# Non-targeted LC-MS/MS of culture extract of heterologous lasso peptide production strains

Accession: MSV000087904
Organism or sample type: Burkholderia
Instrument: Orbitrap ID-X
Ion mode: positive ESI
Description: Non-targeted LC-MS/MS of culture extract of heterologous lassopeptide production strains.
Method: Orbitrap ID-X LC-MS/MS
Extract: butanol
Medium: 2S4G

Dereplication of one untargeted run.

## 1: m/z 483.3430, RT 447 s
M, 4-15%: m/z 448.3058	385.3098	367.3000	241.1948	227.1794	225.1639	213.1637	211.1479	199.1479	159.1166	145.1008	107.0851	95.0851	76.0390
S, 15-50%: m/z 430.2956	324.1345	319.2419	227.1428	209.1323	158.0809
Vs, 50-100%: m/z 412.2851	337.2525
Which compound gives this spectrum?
[M+NH4]+ of C26H43NO6. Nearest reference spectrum glycocholic acid, C(NC(=O)CCC(C)C1CCC2C3C(O)CC4CC(O)CCC4(C)C3CC(O)C12C)C(=O)O; the fit is partial, so an isomer is as likely. Compound class: Lipids and lipid-like molecules / Steroids and steroid derivatives.
Peak assignments: 76.0390 = C2H6NO2+ | 95.0851 = C7H11+ | 107.0851 = C8H11+ | 145.1008 = C11H13+ | 158.0809 = C7H12NO3+ | 159.1166 = C12H15+ | 199.1479 = C15H19+ | 209.1323 = C16H17+ | 211.1479 = C16H19+ | 213.1637 = C16H21+ | 225.1639 = C17H21+ | 227.1428 = C16H19O+ | 227.1794 = C17H23+ | 241.1948 = C18H25+ | 319.2419 = C24H31+ (C2H16N2O6 lost) | 337.2525 = C24H33O+ (C2H14N2O5 lost) | 412.2851 = C26H38NO3+ (H9NO3 lost) | 430.2956 = C26H40NO4+ (2 H2O + NH3 lost)

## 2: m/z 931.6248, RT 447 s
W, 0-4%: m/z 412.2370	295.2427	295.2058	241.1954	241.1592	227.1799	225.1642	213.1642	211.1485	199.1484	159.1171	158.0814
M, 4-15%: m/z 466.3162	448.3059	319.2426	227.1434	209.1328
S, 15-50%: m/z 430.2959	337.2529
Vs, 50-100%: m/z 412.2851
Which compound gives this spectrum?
Ion formula C52H87N2O12+; adduct and structure open. Confidence 1.00.
Peak assignments: 209.1328 = C16H17+ | 227.1434 = C16H19O+ | 319.2426 = C24H31+ | 337.2529 = C24H33O+ | 412.2851 = C26H38NO3+ | 430.2959 = C26H40NO4+ | 448.3059 = C26H42NO5+ | 466.3162 = C26H44NO6+

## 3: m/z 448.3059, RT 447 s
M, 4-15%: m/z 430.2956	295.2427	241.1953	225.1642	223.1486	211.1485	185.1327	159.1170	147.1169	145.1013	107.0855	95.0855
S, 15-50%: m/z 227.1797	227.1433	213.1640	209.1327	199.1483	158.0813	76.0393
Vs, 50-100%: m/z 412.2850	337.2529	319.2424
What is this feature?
Ion formula C26H42NO5+; adduct and structure open. Likely class: Steroids and steroid derivatives. Confidence 1.00.
Peak assignments: 76.0393 = C2H6NO2+ | 95.0855 = C7H11+ | 107.0855 = C8H11+ | 145.1013 = C11H13+ | 147.1169 = C11H15+ | 158.0813 = C7H12NO3+ | 159.1170 = C12H15+ | 185.1327 = C14H17+ | 199.1483 = C15H19+ | 209.1327 = C16H17+ | 211.1485 = C16H19+ | 213.1640 = C16H21+ | 223.1486 = C17H19+ | 225.1642 = C17H21+ | 227.1433 = C16H19O+ | 227.1797 = C17H23+ | 241.1953 = C18H25+ | 295.2427 = C22H31+ (C4H11NO5 lost) | 319.2424 = C24H31+ (C2H11NO5 lost) | 337.2529 = C24H33O+ (C2H9NO4 lost) | 412.2850 = C26H38NO3+ (2 H2O lost) | 430.2956 = C26H40NO4+ (H2O lost)

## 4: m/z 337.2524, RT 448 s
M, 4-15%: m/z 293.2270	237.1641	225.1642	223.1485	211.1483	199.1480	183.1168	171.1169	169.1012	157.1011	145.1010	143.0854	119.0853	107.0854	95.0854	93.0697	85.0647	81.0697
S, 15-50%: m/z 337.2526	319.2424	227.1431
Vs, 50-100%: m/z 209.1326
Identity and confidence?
Ion formula probably C24H33O+. Possibly formed in the source. Confidence 0.84.
Peak assignments: 81.0697 = C6H9+ | 85.0647 = C5H9O+ | 93.0697 = C7H9+ | 95.0854 = C7H11+ | 107.0854 = C8H11+ | 119.0853 = C9H11+ | 143.0854 = C11H11+ (C13H22O lost) | 145.1010 = C11H13+ (C13H20O lost) | 157.1011 = C12H13+ (C12H20O lost) | 169.1012 = C13H13+ (C11H20O lost) | 171.1169 = C13H15+ (C11H18O lost) | 183.1168 = C14H15+ (C10H18O lost) | 199.1480 = C15H19+ (C9H14O lost) | 209.1326 = C16H17+ (C8H16O lost) | 211.1483 = C16H19+ (C8H14O lost) | 223.1485 = C17H19+ (C7H14O lost) | 225.1642 = C17H21+ (C7H12O lost) | 227.1431 = C16H19O+ (C8H14 lost) | 237.1641 = C18H21+ (C6H12O lost) | 293.2270 = C22H29+ (C2H4O lost) | 319.2424 = C24H31+ (H2O lost) | 337.2526 = precursor

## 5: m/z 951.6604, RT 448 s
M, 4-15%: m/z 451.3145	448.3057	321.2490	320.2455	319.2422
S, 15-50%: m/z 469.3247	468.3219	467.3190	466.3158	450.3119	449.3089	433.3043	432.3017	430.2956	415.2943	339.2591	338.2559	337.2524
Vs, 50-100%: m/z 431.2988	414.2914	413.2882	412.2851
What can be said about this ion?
Not annotated.

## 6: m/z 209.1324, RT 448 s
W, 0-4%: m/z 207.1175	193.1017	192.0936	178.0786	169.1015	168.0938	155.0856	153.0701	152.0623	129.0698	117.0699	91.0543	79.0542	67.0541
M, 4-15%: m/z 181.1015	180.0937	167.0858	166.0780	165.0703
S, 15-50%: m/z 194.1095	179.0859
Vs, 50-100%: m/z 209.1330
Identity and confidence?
Ion formula C16H17+; adduct and structure open. Possibly formed in the source. Confidence 0.99.
Peak assignments: 67.0541 = C5H7+ (C11H10 lost) | 79.0542 = C6H7+ (C10H10 lost) | 153.0701 = C12H9+ (C4H8 lost) | 155.0856 = C12H11+ (C4H6 lost) | 165.0703 = C13H9+ (C3H8 lost) | 167.0858 = C13H11+ (C3H6 lost) | 179.0859 = C14H11+ (C2H6 lost) | 180.0937 = C14H12+• | 181.1015 = C14H13+ (C2H4 lost) | 193.1017 = C15H13+ (CH4 lost) | 194.1095 = C15H14+• | 209.1330 = precursor

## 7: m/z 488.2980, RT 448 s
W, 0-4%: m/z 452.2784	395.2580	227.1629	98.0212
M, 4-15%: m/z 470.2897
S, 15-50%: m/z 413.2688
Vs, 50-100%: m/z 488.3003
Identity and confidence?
[M+Na]+, C26H43NO6, CC(CCC(=O)NCC(=O)O)C1CCC2C3C(O)CC4CC(O)CCC4(C)C3CC(O)C12C, glycocholic acid [level 2].
Peak assignments: 98.0212 = C2H5NNaO2+ | 395.2580 = C26H35O3+ (H8NNaO3 lost) | 413.2688 = C26H37O4+ (H6NNaO2 lost) | 470.2897 = C26H41NNaO5+ (H2O lost) | 488.3003 = precursor

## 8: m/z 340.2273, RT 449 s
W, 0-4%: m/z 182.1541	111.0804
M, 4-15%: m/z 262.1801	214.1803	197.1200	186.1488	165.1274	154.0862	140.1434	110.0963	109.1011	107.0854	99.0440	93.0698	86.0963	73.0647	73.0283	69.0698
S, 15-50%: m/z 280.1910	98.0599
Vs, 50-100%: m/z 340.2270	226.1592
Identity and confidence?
Ion formula C22H30NO2+; adduct and structure open. Confidence 0.98.
Peak assignments: 69.0698 = C5H9+ | 73.0283 = C3H5O2+ | 73.0647 = C4H9O+ | 86.0963 = C5H12N+ | 93.0698 = C7H9+ | 98.0599 = C5H8NO+ | 99.0440 = C5H7O2+ | 107.0854 = C8H11+ | 109.1011 = C8H13+ | 110.0963 = C7H12N+ | 140.1434 = C9H18N+ | 154.0862 = C8H12NO2+ (C14H18 lost) | 165.1274 = C11H17O+ (C11H13NO lost) | 186.1488 = C10H20NO2+ (C12H10 lost) | 214.1803 = C12H24NO2+ (C10H6 lost) | 226.1592 = C16H20N+ (C6H10O2 lost) | 262.1801 = C16H24NO2+ (C6H6 lost) | 340.2270 = precursor

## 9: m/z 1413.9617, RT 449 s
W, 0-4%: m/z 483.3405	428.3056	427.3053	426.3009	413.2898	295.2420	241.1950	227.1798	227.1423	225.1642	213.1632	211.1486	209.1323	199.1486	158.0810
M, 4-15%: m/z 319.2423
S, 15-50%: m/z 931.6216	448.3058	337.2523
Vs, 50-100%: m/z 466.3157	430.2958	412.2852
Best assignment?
No annotation.

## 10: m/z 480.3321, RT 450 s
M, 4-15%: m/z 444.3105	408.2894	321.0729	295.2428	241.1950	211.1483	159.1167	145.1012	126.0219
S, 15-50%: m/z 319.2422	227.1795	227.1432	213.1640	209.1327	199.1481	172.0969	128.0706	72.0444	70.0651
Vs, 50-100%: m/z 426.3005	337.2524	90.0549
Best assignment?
Putatively Ala-CA (C27H45NO6, [M+H]+): N(C(=O)CCC(C)C1CCC2C3C(O)CC4CC(O)CCC4(C)C3CC(O)C12C)C(C)C(=O)O The isomer Cholylsarcosine (CC(CCC(=O)N(C)CC(=O)O)C1CCC2C3C(O)CC4CC(O)CCC4(C)C3CC(O)C12C) fits about as well.
Peak assignments: 90.0549 = C3H8NO2+ | 145.1012 = C11H13+ | 159.1167 = C12H15+ | 172.0969 = C8H14NO3+ | 199.1481 = C15H19+ | 209.1327 = C16H17+ | 211.1483 = C16H19+ | 213.1640 = C16H21+ | 227.1432 = C16H19O+ | 227.1795 = C17H23+ | 241.1950 = C18H25+ | 319.2422 = C24H31+ (C3H15NO6 lost) | 337.2524 = C24H33O+ (C3H13NO5 lost) | 426.3005 = C27H40NO3+ (3 H2O lost) | 444.3105 = C27H42NO4+ (2 H2O lost)

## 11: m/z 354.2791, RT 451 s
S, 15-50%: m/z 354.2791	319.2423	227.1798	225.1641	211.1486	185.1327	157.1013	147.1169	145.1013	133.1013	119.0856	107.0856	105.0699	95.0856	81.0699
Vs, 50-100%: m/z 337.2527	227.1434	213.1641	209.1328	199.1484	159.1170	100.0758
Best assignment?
Ion formula C24H36NO+; adduct and structure open. Confidence 0.92.
Peak assignments: 81.0699 = C6H9+ | 95.0856 = C7H11+ | 100.0758 = C5H10NO+ | 105.0699 = C8H9+ | 107.0856 = C8H11+ | 119.0856 = C9H11+ | 133.1013 = C10H13+ | 145.1013 = C11H13+ | 147.1169 = C11H15+ | 157.1013 = C12H13+ (C12H23NO lost) | 159.1170 = C12H15+ (C12H21NO lost) | 185.1327 = C14H17+ (C10H19NO lost) | 199.1484 = C15H19+ (C9H17NO lost) | 209.1328 = C16H17+ (C8H19NO lost) | 211.1486 = C16H19+ (C8H17NO lost) | 213.1641 = C16H21+ (C8H15NO lost) | 225.1641 = C17H21+ (C7H15NO lost) | 227.1434 = C16H19O+ (C8H17N lost) | 227.1798 = C17H23+ (C7H13NO lost) | 319.2423 = C24H31+ (H2O + NH3 lost) | 337.2527 = C24H33O+ (NH3 lost) | 354.2791 = precursor

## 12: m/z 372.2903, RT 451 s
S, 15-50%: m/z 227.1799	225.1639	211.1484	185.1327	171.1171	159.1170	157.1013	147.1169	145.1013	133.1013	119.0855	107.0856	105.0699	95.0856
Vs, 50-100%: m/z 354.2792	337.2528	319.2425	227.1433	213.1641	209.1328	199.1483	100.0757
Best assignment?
Ion formula C24H38NO2+; adduct and structure open. Likely class: Steroids and steroid derivatives. Confidence 1.00.
Peak assignments: 95.0856 = C7H11+ | 100.0757 = C5H10NO+ | 105.0699 = C8H9+ | 107.0856 = C8H11+ | 119.0855 = C9H11+ | 133.1013 = C10H13+ | 145.1013 = C11H13+ | 147.1169 = C11H15+ | 157.1013 = C12H13+ | 159.1170 = C12H15+ | 171.1171 = C13H15+ | 185.1327 = C14H17+ (C10H21NO2 lost) | 199.1483 = C15H19+ (C9H19NO2 lost) | 211.1484 = C16H19+ (C8H19NO2 lost) | 213.1641 = C16H21+ (C8H17NO2 lost) | 225.1639 = C17H21+ (C7H17NO2 lost) | 227.1433 = C16H19O+ (C8H19NO lost) | 227.1799 = C17H23+ (C7H15NO2 lost) | 319.2425 = C24H31+ (2 H2O + NH3 lost) | 337.2528 = C24H33O+ (H2O + NH3 lost) | 354.2792 = C24H36NO+ (H2O lost)

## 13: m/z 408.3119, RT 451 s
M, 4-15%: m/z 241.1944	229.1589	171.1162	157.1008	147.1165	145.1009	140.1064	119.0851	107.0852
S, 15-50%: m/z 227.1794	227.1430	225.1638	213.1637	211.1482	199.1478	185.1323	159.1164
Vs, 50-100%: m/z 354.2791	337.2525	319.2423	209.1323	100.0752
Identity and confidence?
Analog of glycocholic acid (CC(CCC(=O)NCC(=O)O)C1CCC2C3C(O)CC4CC(O)CCC4(C)C3CC(O)C12C); mass difference -58.0055, -C2H2O2. That gives C24H41NO4 ([M+H]+). Treat the relationship as a lead only.
Peak assignments: 100.0752 = C5H10NO+ | 107.0852 = C8H11+ | 119.0851 = C9H11+ | 145.1009 = C11H13+ | 147.1165 = C11H15+ | 157.1008 = C12H13+ | 159.1164 = C12H15+ | 171.1162 = C13H15+ | 185.1323 = C14H17+ | 199.1478 = C15H19+ | 209.1323 = C16H17+ (C8H25NO4 lost) | 211.1482 = C16H19+ (C8H23NO4 lost) | 213.1637 = C16H21+ (C8H21NO4 lost) | 319.2423 = C24H31+ (H11NO4 lost) | 337.2525 = C24H33O+ (H9NO3 lost) | 354.2791 = C24H36NO+ (3 H2O lost)

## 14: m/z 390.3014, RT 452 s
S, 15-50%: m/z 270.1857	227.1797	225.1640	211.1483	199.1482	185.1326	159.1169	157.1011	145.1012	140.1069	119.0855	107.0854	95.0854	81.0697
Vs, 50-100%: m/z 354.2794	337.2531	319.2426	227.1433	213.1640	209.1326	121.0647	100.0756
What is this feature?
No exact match. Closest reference: glycocholic acid, CC(CCC(=O)NCC(=O)O)C1CCC2C3C(O)CC4CC(O)CCC4(C)C3CC(O)C12C ([M+H-H2O]+ 448.3057), shifted by -58.0055 (-C2H2O2). Ion formula C24H40NO3+. The scaffold is a hypothesis.
Peak assignments: 81.0697 = C6H9+ | 95.0854 = C7H11+ | 100.0756 = C5H10NO+ | 107.0854 = C8H11+ | 119.0855 = C9H11+ | 140.1069 = C8H14NO+ | 145.1012 = C11H13+ | 157.1011 = C12H13+ | 159.1169 = C12H15+ | 185.1326 = C14H17+ | 199.1482 = C15H19+ (C9H21NO3 lost) | 209.1326 = C16H17+ (C8H23NO3 lost) | 211.1483 = C16H19+ (C8H21NO3 lost) | 213.1640 = C16H21+ (C8H19NO3 lost) | 227.1797 = C17H23+ (C7H17NO3 lost) | 319.2426 = C24H31+ (H9NO3 lost) | 337.2531 = C24H33O+ (2 H2O + NH3 lost) | 354.2794 = C24H36NO+ (2 H2O lost)

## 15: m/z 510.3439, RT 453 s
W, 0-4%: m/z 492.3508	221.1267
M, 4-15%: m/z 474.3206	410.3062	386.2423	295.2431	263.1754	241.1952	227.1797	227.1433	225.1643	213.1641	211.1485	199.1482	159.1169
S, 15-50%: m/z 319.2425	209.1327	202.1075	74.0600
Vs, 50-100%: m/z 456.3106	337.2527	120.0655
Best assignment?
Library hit: Thr-CA; C28H47NO7; [M+H]+; CC(O)C(NC(=O)CCC(C)C1CCC2C3C(O)CC4CC(O)CCC4(C)C3CC(O)C12C)C(=O)O.
Peak assignments: 120.0655 = C4H10NO3+ (piece *NC(C(=O)O)C(C)O) | 159.1169 = C12H15+ | 199.1482 = C15H19+ | 202.1075 = C9H16NO4+ (piece *C(C)CCC(=O)NC(C(=O)O)C(C)O) | 209.1327 = C16H17+ | 211.1485 = C16H19+ | 213.1641 = C16H21+ | 225.1643 = C17H21+ | 227.1433 = C16H19O+ | 227.1797 = C17H23+ | 241.1952 = C18H25+ | 456.3106 = C28H42NO4+ (3 H2O lost) | 474.3206 = C28H44NO5+ (2 H2O lost)

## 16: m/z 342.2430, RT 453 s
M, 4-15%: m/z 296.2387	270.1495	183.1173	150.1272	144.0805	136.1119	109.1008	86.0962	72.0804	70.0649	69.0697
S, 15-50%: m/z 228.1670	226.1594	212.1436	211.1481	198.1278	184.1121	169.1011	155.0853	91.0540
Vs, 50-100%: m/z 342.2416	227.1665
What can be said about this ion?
Ion formula C22H32NO2+; adduct and structure open. Confidence 1.00.
Peak assignments: 69.0697 = C5H9+ | 70.0649 = C4H8N+ | 72.0804 = C4H10N+ | 86.0962 = C5H12N+ | 91.0540 = C7H7+ | 109.1008 = C8H13+ | 136.1119 = C9H14N+ | 144.0805 = C10H10N+ (C12H22O2 lost) | 150.1272 = C10H16N+ (C12H16O2 lost) | 155.0853 = C12H11+ (C10H21NO2 lost) | 169.1011 = C13H13+ (C9H19NO2 lost) | 183.1173 = C14H15+ (C8H17NO2 lost) | 184.1121 = C13H14N+ (C9H18O2 lost) | 198.1278 = C14H16N+ (C8H16O2 lost) | 211.1481 = C16H19+ (C6H13NO2 lost) | 212.1436 = C15H18N+ (C7H14O2 lost) | 226.1594 = C16H20N+ (C6H12O2 lost) | 227.1665 = C16H21N+• | 270.1495 = C17H20NO2+ (C5H12 lost) | 342.2416 = precursor

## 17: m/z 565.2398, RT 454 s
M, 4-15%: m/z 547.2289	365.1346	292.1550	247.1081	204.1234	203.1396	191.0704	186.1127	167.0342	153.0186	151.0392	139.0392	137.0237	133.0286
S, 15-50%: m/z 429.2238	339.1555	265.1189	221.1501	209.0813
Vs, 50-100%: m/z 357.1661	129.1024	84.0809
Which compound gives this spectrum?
C27H37N2O11+; most likely C27H36N2O11 as [M+H]+. No structure assigned. Likely class: Benzene and substituted derivatives. Confidence 0.96.
Peak assignments: 84.0809 = C5H10N+ | 129.1024 = C6H13N2O+ | 133.0286 = C8H5O2+ | 137.0237 = C7H5O3+ | 139.0392 = C7H7O3+ | 151.0392 = C8H7O3+ | 153.0186 = C7H5O4+ | 167.0342 = C8H7O4+ | 186.1127 = C9H16NO3+ | 191.0704 = C11H11O3+ | 203.1396 = C9H19N2O3+ | 204.1234 = C9H18NO4+ | 209.0813 = C11H13O4+ | 221.1501 = C9H21N2O4+ | 247.1081 = C13H15N2O3+ | 265.1189 = C13H17N2O4+ | 292.1550 = C16H22NO4+ | 339.1555 = C16H23N2O6+ | 357.1661 = C16H25N2O7+ | 365.1346 = C17H21N2O7+ | 429.2238 = C20H33N2O8+ (C7H4O3 lost) | 547.2289 = C27H35N2O10+ (H2O lost)

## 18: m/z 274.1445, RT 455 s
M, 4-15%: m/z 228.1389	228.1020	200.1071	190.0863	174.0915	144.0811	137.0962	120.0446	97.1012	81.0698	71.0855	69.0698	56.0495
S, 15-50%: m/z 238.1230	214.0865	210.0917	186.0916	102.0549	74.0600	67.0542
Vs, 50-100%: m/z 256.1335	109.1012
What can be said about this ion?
C16H20NO3+; most likely C16H19NO3 as [M+H]+. No structure assigned. Confidence 0.95.
Peak assignments: 56.0495 = C3H6N+ | 67.0542 = C5H7+ | 69.0698 = C5H9+ | 71.0855 = C5H11+ | 74.0600 = C3H8NO+ | 81.0698 = C6H9+ (C10H11NO3 lost) | 97.1012 = C7H13+ (C9H7NO3 lost) | 102.0549 = C4H8NO2+ (C12H12O lost) | 109.1012 = C8H13+ (C8H7NO3 lost) | 120.0446 = C7H6NO+ (C9H14O2 lost) | 137.0962 = C9H13O+ (C7H7NO2 lost) | 144.0811 = C10H10N+ (C6H10O3 lost) | 174.0915 = C11H12NO+ (C5H8O2 lost) | 186.0916 = C12H12NO+ (C4H8O2 lost) | 190.0863 = C11H12NO2+ (C5H8O lost) | 200.1071 = C13H14NO+ (C3H6O2 lost) | 210.0917 = C14H12NO+ (C2H8O2 lost) | 214.0865 = C13H12NO2+ (C3H8O lost) | 228.1020 = C14H14NO2+ (C2H6O lost) | 228.1389 = C15H18NO+ (CH2O2 lost) | 238.1230 = C16H16NO+ (2 H2O lost) | 256.1335 = C16H18NO2+ (H2O lost)

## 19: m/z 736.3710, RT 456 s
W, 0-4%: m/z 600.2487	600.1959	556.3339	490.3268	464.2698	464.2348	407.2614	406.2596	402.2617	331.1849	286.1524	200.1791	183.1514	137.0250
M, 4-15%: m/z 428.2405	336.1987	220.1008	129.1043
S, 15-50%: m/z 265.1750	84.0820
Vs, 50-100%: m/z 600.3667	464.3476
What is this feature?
Unassigned.

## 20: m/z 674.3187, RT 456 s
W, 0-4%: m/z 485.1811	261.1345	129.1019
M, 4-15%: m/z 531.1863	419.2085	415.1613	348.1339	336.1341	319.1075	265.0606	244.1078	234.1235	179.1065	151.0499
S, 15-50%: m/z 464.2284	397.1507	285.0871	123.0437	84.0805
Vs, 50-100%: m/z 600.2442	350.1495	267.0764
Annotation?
No confident match or formula.

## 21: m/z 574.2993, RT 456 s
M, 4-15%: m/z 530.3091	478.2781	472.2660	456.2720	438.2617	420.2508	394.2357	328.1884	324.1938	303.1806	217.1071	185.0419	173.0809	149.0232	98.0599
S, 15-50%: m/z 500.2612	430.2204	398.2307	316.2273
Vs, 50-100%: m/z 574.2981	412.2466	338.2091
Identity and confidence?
C29H45NNaO9+; most likely C29H45NO9 as [M+Na]+. No structure assigned. Confidence 0.99.
Peak assignments: 98.0599 = C5H8NO+ | 149.0232 = C8H5O3+ | 173.0809 = C8H13O4+ | 185.0419 = C6H10NaO5+ | 217.1071 = C10H17O5+ | 303.1806 = C15H27O6+ | 316.2273 = C20H30NO2+ | 324.1938 = C19H27NNaO2+ | 328.1884 = C18H27NNaO3+ | 338.2091 = C20H29NNaO2+ | 394.2357 = C23H33NNaO3+ (C6H12O6 lost) | 398.2307 = C22H33NNaO4+ (C7H12O5 lost) | 412.2466 = C23H35NNaO4+ (C6H10O5 lost) | 420.2508 = C25H35NNaO3+ (C4H10O6 lost) | 430.2204 = C22H33NNaO6+ (C7H12O3 lost) | 438.2617 = C25H37NNaO4+ (C4H8O5 lost) | 456.2720 = C25H39NNaO5+ (C4H6O4 lost) | 472.2660 = C25H39NNaO6+ (C4H6O3 lost) | 478.2781 = C24H41NNaO7+ (C5H4O2 lost) | 500.2612 = C26H39NNaO7+ (C3H6O2 lost) | 530.3091 = C28H45NNaO7+ (CO2 lost) | 574.2981 = precursor

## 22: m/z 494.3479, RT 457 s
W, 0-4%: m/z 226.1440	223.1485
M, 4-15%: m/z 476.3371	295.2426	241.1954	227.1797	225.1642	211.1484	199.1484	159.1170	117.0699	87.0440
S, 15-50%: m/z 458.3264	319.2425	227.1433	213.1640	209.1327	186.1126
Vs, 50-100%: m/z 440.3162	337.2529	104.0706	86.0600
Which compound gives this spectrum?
C28H48NO6+; most likely C28H47NO6 as [M+H]+. No structure assigned. Confidence 0.97.
Peak assignments: 86.0600 = C4H8NO+ | 87.0440 = C4H7O2+ | 104.0706 = C4H10NO2+ | 117.0699 = C9H9+ | 159.1170 = C12H15+ | 186.1126 = C9H16NO3+ | 199.1484 = C15H19+ | 209.1327 = C16H17+ | 211.1484 = C16H19+ | 213.1640 = C16H21+ | 225.1642 = C17H21+ | 227.1433 = C16H19O+ | 227.1797 = C17H23+ | 241.1954 = C18H25+ | 440.3162 = C28H42NO3+ (3 H2O lost) | 458.3264 = C28H44NO4+ (2 H2O lost) | 476.3371 = C28H46NO5+ (H2O lost)
Ranked candidates for C28H47NO6 [M+H]+: CCOC(=O)CNC(=O)CCC(C)C1CCC2C3C(O)CC4CC(O)CCC4(C)C3CC(O)C12C 0.05 | CC(CCC(=O)NCCCC(=O)O)C1CCC2C3C(O)CC4CC(O)CCC4(C)C3CC(O)C12C (in silico) 0.05 | not listed 0.90

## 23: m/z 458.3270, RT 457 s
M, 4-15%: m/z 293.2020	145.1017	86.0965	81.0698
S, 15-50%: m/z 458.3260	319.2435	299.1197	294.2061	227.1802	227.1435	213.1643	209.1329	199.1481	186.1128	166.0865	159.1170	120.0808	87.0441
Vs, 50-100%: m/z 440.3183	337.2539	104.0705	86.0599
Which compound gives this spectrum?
Ion formula C28H44NO4+; adduct and structure open. Confidence 1.00.
Peak assignments: 81.0698 = C6H9+ | 86.0599 = C4H8NO+ | 86.0965 = C5H12N+ | 87.0441 = C4H7O2+ | 104.0705 = C4H10NO2+ | 120.0808 = C8H10N+ | 145.1017 = C11H13+ | 159.1170 = C12H15+ | 166.0865 = C9H12NO2+ | 186.1128 = C9H16NO3+ | 199.1481 = C15H19+ | 209.1329 = C16H17+ | 213.1643 = C16H21+ | 227.1435 = C16H19O+ | 227.1802 = C17H23+ | 294.2061 = C17H28NO3+ (C11H16O lost) | 337.2539 = C24H33O+ (C4H11NO3 lost) | 458.3260 = precursor

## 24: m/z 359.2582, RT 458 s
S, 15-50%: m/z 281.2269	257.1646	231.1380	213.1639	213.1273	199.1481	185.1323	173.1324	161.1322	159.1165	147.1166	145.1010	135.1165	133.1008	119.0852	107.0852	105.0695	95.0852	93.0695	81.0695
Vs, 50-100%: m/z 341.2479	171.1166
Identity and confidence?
Ion formula C23H35O3+; adduct and structure open. Likely class: Steroids and steroid derivatives. Confidence 1.00.
Peak assignments: 81.0695 = C6H9+ | 93.0695 = C7H9+ | 95.0852 = C7H11+ | 105.0695 = C8H9+ | 107.0852 = C8H11+ | 119.0852 = C9H11+ | 133.1008 = C10H13+ | 135.1165 = C10H15+ | 145.1010 = C11H13+ | 147.1166 = C11H15+ | 159.1165 = C12H15+ | 161.1322 = C12H17+ (C11H18O3 lost) | 171.1166 = C13H15+ (C10H20O3 lost) | 173.1324 = C13H17+ (C10H18O3 lost) | 185.1323 = C14H17+ (C9H18O3 lost) | 199.1481 = C15H19+ (C8H16O3 lost) | 213.1273 = C15H17O+ (C8H18O2 lost) | 213.1639 = C16H21+ (C7H14O3 lost) | 231.1380 = C15H19O2+ (C8H16O lost) | 281.2269 = C21H29+ (C2H6O3 lost) | 341.2479 = C23H33O2+ (H2O lost)

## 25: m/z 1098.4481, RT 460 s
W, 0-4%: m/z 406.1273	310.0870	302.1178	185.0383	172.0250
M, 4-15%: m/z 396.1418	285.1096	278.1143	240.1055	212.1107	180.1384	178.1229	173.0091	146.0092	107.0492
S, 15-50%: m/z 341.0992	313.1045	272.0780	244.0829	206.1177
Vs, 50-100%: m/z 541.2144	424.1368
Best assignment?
No confident match or formula.
